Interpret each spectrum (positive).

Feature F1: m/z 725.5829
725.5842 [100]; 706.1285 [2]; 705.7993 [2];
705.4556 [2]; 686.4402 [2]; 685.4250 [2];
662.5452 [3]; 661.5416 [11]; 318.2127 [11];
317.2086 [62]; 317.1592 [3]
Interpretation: No annotation. tR 12.1 min.

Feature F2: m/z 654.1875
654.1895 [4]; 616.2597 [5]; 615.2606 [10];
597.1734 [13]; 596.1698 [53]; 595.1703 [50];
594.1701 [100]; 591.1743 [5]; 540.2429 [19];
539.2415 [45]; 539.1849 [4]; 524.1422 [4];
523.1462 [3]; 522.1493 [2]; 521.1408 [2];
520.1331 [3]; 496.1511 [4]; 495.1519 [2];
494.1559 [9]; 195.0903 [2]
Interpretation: No confident match or formula. tR 9.0 min.

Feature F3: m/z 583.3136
357.2971 [9]; 340.2928 [16]; 339.2889 [58] = C21H39O3+;
283.2598 [4]; 266.2544 [24]; 265.2530 [100] = C18H33O+;
248.2475 [8]; 247.2426 [36] = C18H31+; 177.1630 [3];
165.1637 [5] = C12H21+; 163.1501 [4]; 151.1493 [3];
149.1326 [5] = C11H17+; 137.1322 [3]; 136.1229 [3];
135.1165 [14] = C10H15+; 123.1166 [5] = C9H15+; 121.1017 [15] = C9H13+;
109.1013 [11] = C8H13+; 97.1018 [7] = C7H13+; 95.0860 [5] = C7H11+;
83.0848 [3]
Interpretation: C27H51O11S+; most likely C27H50O11S as [M+H]+. No structure assigned. tR 7.1 min.

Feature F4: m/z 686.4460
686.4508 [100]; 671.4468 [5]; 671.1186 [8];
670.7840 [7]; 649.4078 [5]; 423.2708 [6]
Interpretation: Unassigned. tR 11.9 min.

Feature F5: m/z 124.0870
124.0869 [100] = C6H10N3+ (precursor); 122.0913 [5]; 107.0614 [11] = C6H7N2+ (NH3 lost);
106.0632 [5]; 83.0600 [23] = C4H7N2+ (C2H3N lost); 64.9298 [6]
Interpretation: Ion formula C6H10N3+; adduct and structure open. tR 13.1 min.

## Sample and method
Source given for the study: food metagenome
MS platform: maXis
Material: High Mountain Nilgiri
Method: dilution 5x
Title: GFOP - subsets - Qemistree
Accession: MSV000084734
